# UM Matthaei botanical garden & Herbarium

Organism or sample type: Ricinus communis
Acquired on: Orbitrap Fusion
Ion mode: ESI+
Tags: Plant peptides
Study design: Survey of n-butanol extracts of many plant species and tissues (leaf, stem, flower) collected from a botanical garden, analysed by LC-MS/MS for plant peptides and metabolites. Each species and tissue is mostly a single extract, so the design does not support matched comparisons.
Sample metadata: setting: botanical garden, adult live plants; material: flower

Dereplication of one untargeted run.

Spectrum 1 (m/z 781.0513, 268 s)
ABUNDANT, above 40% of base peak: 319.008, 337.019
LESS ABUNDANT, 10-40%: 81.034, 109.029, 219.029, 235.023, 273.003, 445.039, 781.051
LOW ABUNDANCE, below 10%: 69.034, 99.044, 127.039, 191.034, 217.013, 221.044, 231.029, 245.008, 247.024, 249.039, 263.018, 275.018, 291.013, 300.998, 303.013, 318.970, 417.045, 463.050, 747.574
The ion is C34H21O22+. Likely class: Tannins.
Assigned peaks: 781.051 C34H21O22+ precursor | 445.039 C20H13O12+ | 337.019 C14H9O10+ | 291.013 C13H7O8+ | 275.018 C13H7O7+ | 263.018 C12H7O7+ | 247.024 C12H7O6+ | 235.023 C11H7O6+ | 219.029 C11H7O5+ | 109.029 C6H5O2+ | 81.034 C5H5O+ | 69.034 C4H5O+

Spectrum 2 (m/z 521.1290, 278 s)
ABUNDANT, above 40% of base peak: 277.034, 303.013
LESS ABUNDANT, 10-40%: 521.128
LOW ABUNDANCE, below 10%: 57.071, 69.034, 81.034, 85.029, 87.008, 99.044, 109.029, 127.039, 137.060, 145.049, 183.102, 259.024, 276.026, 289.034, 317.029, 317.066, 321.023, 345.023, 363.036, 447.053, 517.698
Tentative composition C24H25O13+.
Assigned peaks: 521.128 C24H25O13+ precursor | 317.066 C16H13O7+ | 277.034 C13H9O7+ | 109.029 C6H5O2+ | 85.029 C4H5O2+ | 69.034 C4H5O+

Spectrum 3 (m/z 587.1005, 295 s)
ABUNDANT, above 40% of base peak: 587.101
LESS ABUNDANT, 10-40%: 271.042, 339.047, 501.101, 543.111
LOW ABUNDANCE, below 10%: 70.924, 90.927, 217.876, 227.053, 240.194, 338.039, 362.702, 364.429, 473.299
C25H24NaO15+; most likely C25H24O15 as [M+Na]+. No structure assigned. Likely class: Flavonoids.
Assigned peaks: 587.101 C25H24NaO15+ precursor | 543.111 C24H24NaO13+ (loss of CO2) | 501.101 C22H22NaO12+ (loss of C3H2O3) | 339.047 C16H12NaO7+ | 338.039 C16H11NaO7+• | 271.042 C9H12NaO8+ | 227.053 C8H12NaO6+
Chance of each structure for C25H24O15 [M+Na]+: Isorhamnetin 3-(6''-malonylglucoside), COc1cc(-c2oc3cc(O)cc(O)c3c(=O)c2OC2OC(COC(=O)CC(=O)O)C(O)C(O)C2O)ccc1O, p=0.23 | COc1cc(O)c2c(=O)c(OC3OC(COC(=O)CC(=O)O)C(O)C(O)C3O)c(-c3ccc(O)c(O)c3)oc2c1 (in silico), p=0.09 | COc1ccc(-c2oc3cc(O)cc(O)c3c(=O)c2OC2OC(COC(=O)CC(=O)O)C(O)C(O)C2O)cc1O (in silico), p=0.03 | something else, p=0.65

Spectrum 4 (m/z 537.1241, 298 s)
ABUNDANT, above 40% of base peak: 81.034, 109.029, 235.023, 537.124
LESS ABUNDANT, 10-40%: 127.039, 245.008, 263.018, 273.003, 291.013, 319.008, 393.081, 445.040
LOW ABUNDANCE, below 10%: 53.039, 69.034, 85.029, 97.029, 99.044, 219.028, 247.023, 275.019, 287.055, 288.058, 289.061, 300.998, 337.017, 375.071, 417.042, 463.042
Tentative composition C24H25O14+.
Assigned peaks: 537.124 C24H25O14+ precursor | 393.081 C18H17O10+ | 375.071 C18H15O9+ | 337.017 C14H9O10+ | 291.013 C13H7O8+ | 275.019 C13H7O7+ | 263.018 C12H7O7+ | 235.023 C11H7O6+ | 219.028 C11H7O5+ | 109.029 C6H5O2+ | 99.044 C5H7O2+ | 85.029 C4H5O2+ | 81.034 C5H5O+ | 69.034 C4H5O+

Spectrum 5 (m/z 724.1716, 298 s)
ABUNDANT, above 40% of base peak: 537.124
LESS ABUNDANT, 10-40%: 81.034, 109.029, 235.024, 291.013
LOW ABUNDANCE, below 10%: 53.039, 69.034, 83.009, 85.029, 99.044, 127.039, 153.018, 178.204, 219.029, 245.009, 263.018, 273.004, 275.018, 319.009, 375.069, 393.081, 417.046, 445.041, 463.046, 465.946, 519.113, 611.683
C31H34NO19+; most likely C31H30O19 as [M+NH4]+. No structure assigned. Likely class: Tannins.
Assigned peaks: 537.124 C24H25O14+ | 445.041 C20H13O12+ | 393.081 C18H17O10+ | 291.013 C13H7O8+ | 263.018 C12H7O7+ | 235.024 C11H7O6+ | 109.029 C6H5O2+ | 81.034 C5H5O+

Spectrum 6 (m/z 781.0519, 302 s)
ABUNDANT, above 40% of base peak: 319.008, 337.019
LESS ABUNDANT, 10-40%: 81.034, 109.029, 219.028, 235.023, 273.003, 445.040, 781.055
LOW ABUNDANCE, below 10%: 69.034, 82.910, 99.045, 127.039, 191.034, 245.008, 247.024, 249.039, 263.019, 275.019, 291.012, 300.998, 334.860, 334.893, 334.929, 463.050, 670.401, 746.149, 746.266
The ion is C34H21O22+. Likely class: Tannins.
Assigned peaks: 781.055 C34H21O22+ precursor | 445.040 C20H13O12+ | 337.019 C14H9O10+ | 275.019 C13H7O7+ | 263.019 C12H7O7+ | 247.024 C12H7O6+ | 235.023 C11H7O6+ | 219.028 C11H7O5+ | 109.029 C6H5O2+ | 81.034 C5H5O+ | 69.034 C4H5O+

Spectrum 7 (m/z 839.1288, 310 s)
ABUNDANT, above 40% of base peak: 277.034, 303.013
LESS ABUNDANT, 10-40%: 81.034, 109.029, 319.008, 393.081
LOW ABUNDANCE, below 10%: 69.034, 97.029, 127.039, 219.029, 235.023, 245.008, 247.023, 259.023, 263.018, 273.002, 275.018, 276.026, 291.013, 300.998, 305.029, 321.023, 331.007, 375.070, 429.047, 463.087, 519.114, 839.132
The ion is C38H31O22+. Likely class: Tannins.
Assigned peaks: 839.132 C38H31O22+ precursor | 519.114 C24H23O13+ | 393.081 C18H17O10+ | 291.013 C13H7O8+ | 277.034 C13H9O7+ | 275.018 C13H7O7+ | 263.018 C12H7O7+ | 235.023 C11H7O6+ | 219.029 C11H7O5+ | 109.029 C6H5O2+ | 81.034 C5H5O+ | 69.034 C4H5O+

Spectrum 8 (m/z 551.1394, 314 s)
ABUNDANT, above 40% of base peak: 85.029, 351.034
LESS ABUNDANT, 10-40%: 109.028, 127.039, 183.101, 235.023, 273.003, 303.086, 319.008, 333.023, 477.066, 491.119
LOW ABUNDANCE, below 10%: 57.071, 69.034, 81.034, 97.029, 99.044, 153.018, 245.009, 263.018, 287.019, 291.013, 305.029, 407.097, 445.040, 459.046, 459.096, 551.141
C25H27O14+; most likely C25H26O14 as [M+H]+. No structure assigned.
Assigned peaks: 551.141 C25H27O14+ precursor | 491.119 C23H23O12+ (loss of C2H4O2) | 477.066 C21H17O13+ (loss of C4H10O) | 407.097 C19H19O10+ | 351.034 C15H11O10+ | 333.023 C15H9O9+ | 305.029 C14H9O8+ | 303.086 C16H15O6+ | 291.013 C13H7O8+ | 263.018 C12H7O7+ | 235.023 C11H7O6+ | 183.101 C10H15O3+ | 109.028 C6H5O2+ | 99.044 C5H7O2+ | 97.029 C5H5O2+ | 85.029 C4H5O2+ | 81.034 C5H5O+ | 57.071 C4H9+

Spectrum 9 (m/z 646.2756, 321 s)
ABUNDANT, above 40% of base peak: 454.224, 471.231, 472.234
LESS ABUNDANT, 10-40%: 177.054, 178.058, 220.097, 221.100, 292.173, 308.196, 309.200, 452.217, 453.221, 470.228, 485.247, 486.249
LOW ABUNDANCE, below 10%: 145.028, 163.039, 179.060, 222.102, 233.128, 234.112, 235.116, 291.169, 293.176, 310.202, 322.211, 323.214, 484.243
C35H40N3O9+; most likely C35H39N3O9 as [M+H]+. No structure assigned. Likely class: Cinnamic acids and derivatives.
Assigned peaks: 486.249 C27H36NO7+ | 484.243 C26H34N3O6+ | 472.234 C26H34NO7+ | 470.228 C25H32N3O6+ | 454.224 C26H32NO6+ | 452.217 C25H30N3O5+ | 310.202 C17H28NO4+ | 308.196 C16H26N3O3+ | 293.176 C17H25O4+ | 234.112 C13H16NO3+ | 220.097 C12H14NO3+ | 177.054 C10H9O3+ | 163.039 C9H7O3+
Chance of each structure for C35H39N3O9 [M+H]+: COc1cc(C=CC(=O)NCCCN(CCCCNC(=O)C=Cc2ccc(O)c(O)c2)C(=O)C=Cc2ccc(O)c(O)c2)ccc1O, p=0.21 | COc1cc(C=CC(=O)NCCCCN(CCCNC(=O)C=Cc2ccc(O)c(O)c2)C(=O)C=Cc2ccc(O)c(O)c2)ccc1O (in silico), p=0.05 | COc1cc(C=CC(=O)N(CCCCNC(=O)C=Cc2ccc(O)c(O)c2)CCCNC(=O)C=Cc2ccc(O)c(O)c2)ccc1O (in silico), p=0.05 | something else, p=0.69

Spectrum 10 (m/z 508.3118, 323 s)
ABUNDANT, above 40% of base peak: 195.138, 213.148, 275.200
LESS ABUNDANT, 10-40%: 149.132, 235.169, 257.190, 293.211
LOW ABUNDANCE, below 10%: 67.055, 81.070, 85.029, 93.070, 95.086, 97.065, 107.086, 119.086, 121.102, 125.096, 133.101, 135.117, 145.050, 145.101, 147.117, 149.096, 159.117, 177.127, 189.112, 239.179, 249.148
C24H46NO10+; most likely C24H42O10 as [M+NH4]+. No structure assigned. Likely class: Fatty Acyls.
Assigned peaks: 275.200 C18H27O2+ | 257.190 C18H25O+ | 239.179 C18H23+ | 235.169 C15H23O2+ | 213.148 C12H21O3+ | 195.138 C12H19O2+ | 189.112 C9H17O4+ | 177.127 C12H17O+ | 159.117 C12H15+ | 149.132 C11H17+ | 149.096 C10H13O+ | 147.117 C11H15+ | 135.117 C10H15+ | 133.101 C10H13+ | 121.102 C9H13+ | 107.086 C8H11+ | 93.070 C7H9+ | 85.029 C4H5O2+ | 81.070 C6H9+

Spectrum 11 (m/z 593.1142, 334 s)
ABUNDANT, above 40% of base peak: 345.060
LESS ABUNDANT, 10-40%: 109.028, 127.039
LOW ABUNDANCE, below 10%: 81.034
The ion is C26H25O16+.
Assigned peaks: 345.060 C17H13O8+ | 109.028 C6H5O2+ | 81.034 C5H5O+

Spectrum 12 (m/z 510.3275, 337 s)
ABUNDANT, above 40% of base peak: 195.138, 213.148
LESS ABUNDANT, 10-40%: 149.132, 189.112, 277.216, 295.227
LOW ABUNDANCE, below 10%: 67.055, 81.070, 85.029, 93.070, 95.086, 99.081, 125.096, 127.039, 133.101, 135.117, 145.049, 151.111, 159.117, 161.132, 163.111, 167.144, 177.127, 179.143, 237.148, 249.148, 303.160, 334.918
C24H48NO10+; most likely C24H44O10 as [M+NH4]+. No structure assigned. Likely class: Fatty Acyls.
Assigned peaks: 277.216 C18H29O2+ | 249.148 C15H21O3+ | 213.148 C12H21O3+ | 195.138 C12H19O2+ | 189.112 C9H17O4+ | 177.127 C12H17O+ | 161.132 C12H17+ | 159.117 C12H15+ | 151.111 C10H15O+ | 149.132 C11H17+ | 135.117 C10H15+ | 133.101 C10H13+ | 125.096 C8H13O+ | 99.081 C6H11O+ | 81.070 C6H9+ | 67.055 C5H7+

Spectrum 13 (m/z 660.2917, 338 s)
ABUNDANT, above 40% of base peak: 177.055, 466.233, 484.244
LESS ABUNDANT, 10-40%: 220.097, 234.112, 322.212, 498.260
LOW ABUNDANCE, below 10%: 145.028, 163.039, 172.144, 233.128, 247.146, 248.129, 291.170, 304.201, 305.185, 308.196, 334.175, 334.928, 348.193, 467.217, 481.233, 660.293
C36H42N3O9+; most likely C36H41N3O9 as [M+H]+. No structure assigned. Likely class: Cinnamic acids and derivatives.
Assigned peaks: 660.293 C36H42N3O9+ precursor | 498.260 C27H36N3O6+ | 484.244 C26H34N3O6+ | 466.233 C26H32N3O5+ | 322.212 C17H28N3O3+ | 308.196 C16H26N3O3+ | 305.185 C17H25N2O3+ | 291.170 C16H23N2O3+ | 234.112 C13H16NO3+ | 220.097 C12H14NO3+ | 177.055 C10H9O3+
Chance of each structure for C36H41N3O9 [M+H]+: COc1cc(C=CC(=O)NCCCCN(CCCNC(=O)C=Cc2ccc(O)c(OC)c2)C(=O)C=Cc2ccc(O)c(O)c2)ccc1O (in silico), p=0.17 | something else, p=0.83

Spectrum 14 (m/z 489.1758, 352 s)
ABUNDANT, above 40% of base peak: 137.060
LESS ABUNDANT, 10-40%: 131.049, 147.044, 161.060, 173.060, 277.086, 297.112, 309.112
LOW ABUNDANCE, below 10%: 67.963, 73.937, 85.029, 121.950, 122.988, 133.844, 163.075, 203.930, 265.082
The ion is C25H29O10+.
Assigned peaks: 309.112 C19H17O4+ | 297.112 C18H17O4+ | 277.086 C18H13O3+ | 173.060 C11H9O2+ | 163.075 C10H11O2+ | 161.060 C10H9O2+ | 147.044 C9H7O2+ | 137.060 C8H9O2+ | 131.049 C9H7O+ | 85.029 C4H5O2+

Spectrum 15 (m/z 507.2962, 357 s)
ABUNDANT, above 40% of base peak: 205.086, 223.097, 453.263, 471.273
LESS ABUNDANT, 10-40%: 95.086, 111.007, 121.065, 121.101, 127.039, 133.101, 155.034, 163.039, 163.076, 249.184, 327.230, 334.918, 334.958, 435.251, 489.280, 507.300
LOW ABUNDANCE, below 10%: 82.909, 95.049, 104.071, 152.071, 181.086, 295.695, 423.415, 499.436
The ion is C28H43O8+.
Assigned peaks: 507.300 C28H43O8+ precursor | 471.273 C28H39O6+ (loss of 2 H2O) | 453.263 C28H37O5+ (loss of 3 H2O) | 435.251 C28H35O4+ (loss of H8O4) | 327.230 C22H31O2+ | 249.184 C16H25O2+ | 223.097 C12H15O4+ | 205.086 C12H13O3+ | 181.086 C10H13O3+ | 163.076 C10H11O2+ | 163.039 C9H7O3+ | 155.034 C7H7O4+ | 133.101 C10H13+ | 121.101 C9H13+ | 121.065 C8H9O+ | 111.007 C5H3O3+ | 95.086 C7H11+ | 95.049 C6H7O+
Chance of each structure for C28H42O8 [M+H]+: CCC(C)C(=O)C(C)c1cc(O)c2c(c1O)OC1(C)CCC3OC(C(C)(C)O)CC(O)C3(C)C1C2O (in silico), p=0.13 | something else, p=0.87

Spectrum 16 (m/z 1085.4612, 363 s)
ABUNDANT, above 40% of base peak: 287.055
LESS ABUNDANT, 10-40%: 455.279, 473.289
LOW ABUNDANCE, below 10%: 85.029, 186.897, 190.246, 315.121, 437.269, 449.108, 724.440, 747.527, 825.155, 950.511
Unknown.

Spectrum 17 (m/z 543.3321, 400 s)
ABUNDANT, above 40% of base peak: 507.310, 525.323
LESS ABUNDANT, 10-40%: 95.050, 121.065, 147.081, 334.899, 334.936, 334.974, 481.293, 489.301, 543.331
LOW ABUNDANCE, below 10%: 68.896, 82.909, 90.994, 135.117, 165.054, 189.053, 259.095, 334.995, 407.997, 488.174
Tentative composition C32H47O7+.
Assigned peaks: 543.331 C32H47O7+ precursor | 525.323 C32H45O6+ (loss of H2O) | 507.310 C32H43O5+ (loss of 2 H2O) | 489.301 C32H41O4+ (loss of 3 H2O) | 481.293 C30H41O5+ (loss of C2H6O2) | 259.095 C15H15O4+ | 165.054 C9H9O3+ | 147.081 C10H11O+ | 135.117 C10H15+ | 121.065 C8H9O+ | 95.050 C6H7O+

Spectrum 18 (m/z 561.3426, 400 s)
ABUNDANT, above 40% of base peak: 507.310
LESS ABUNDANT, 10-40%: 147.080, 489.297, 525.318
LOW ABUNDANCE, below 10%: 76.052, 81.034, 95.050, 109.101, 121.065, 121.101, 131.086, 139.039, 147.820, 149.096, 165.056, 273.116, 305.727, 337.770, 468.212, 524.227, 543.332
The ion is C32H49O8+.
Assigned peaks: 543.332 C32H47O7+ (loss of H2O) | 525.318 C32H45O6+ (loss of 2 H2O) | 507.310 C32H43O5+ (loss of 3 H2O) | 149.096 C10H13O+ | 147.080 C10H11O+ | 139.039 C7H7O3+ | 131.086 C10H11+ | 121.101 C9H13+ | 121.065 C8H9O+ | 95.050 C6H7O+ | 81.034 C5H5O+

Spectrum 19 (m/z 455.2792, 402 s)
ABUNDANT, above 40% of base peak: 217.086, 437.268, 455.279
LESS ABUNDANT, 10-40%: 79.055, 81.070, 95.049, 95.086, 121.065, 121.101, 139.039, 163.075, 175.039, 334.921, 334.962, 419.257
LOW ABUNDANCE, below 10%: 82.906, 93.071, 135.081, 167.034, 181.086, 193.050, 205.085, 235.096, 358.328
The ion is C28H39O5+.
Assigned peaks: 455.279 C28H39O5+ precursor | 437.268 C28H37O4+ (loss of H2O) | 419.257 C28H35O3+ (loss of 2 H2O) | 235.096 C13H15O4+ | 217.086 C13H13O3+ | 205.085 C12H13O3+ | 193.050 C10H9O4+ | 181.086 C10H13O3+ | 175.039 C10H7O3+ | 167.034 C8H7O4+ | 163.075 C10H11O2+ | 139.039 C7H7O3+ | 135.081 C9H11O+ | 121.101 C9H13+ | 121.065 C8H9O+ | 95.086 C7H11+ | 95.049 C6H7O+ | 93.071 C7H9+ | 81.070 C6H9+ | 79.055 C6H7+

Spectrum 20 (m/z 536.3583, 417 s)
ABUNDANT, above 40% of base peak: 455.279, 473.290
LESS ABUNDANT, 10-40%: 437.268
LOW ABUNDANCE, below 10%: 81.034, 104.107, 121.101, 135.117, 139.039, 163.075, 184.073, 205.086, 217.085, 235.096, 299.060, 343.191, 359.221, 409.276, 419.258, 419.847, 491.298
C30H50NO7+; most likely C30H46O7 as [M+NH4]+. No structure assigned.
Assigned peaks: 491.298 C28H43O7+ (loss of C2H7N) | 473.290 C28H41O6+ (loss of C2H9NO) | 455.279 C28H39O5+ (loss of C2H11NO2) | 437.268 C28H37O4+ (loss of C2H13NO3) | 419.258 C28H35O3+ | 217.085 C13H13O3+

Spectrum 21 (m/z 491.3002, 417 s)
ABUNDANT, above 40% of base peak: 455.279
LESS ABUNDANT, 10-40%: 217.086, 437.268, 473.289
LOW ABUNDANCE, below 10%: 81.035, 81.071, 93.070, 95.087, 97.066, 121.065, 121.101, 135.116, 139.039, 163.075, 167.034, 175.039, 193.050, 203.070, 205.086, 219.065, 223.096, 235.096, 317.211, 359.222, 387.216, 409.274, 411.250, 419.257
Tentative composition C28H43O7+.
Assigned peaks: 473.289 C28H41O6+ (loss of H2O) | 455.279 C28H39O5+ (loss of 2 H2O) | 437.268 C28H37O4+ (loss of 3 H2O) | 419.257 C28H35O3+ (loss of H8O4) | 235.096 C13H15O4+ | 217.086 C13H13O3+ | 139.039 C7H7O3+

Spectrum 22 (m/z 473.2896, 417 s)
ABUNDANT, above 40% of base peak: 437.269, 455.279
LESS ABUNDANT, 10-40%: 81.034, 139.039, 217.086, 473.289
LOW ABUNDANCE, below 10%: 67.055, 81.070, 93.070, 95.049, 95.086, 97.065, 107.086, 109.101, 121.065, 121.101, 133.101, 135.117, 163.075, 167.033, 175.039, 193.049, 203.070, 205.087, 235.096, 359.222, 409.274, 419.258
The ion is C28H41O6+. May be an in-source fragment of 20.
Assigned peaks: 473.289 C28H41O6+ precursor | 455.279 C28H39O5+ (loss of H2O) | 437.269 C28H37O4+ (loss of 2 H2O) | 419.258 C28H35O3+ (loss of 3 H2O) | 235.096 C13H15O4+ | 217.086 C13H13O3+ | 205.087 C12H13O3+ | 193.049 C10H9O4+ | 175.039 C10H7O3+ | 163.075 C10H11O2+ | 139.039 C7H7O3+ | 121.101 C9H13+ | 121.065 C8H9O+ | 81.034 C5H5O+
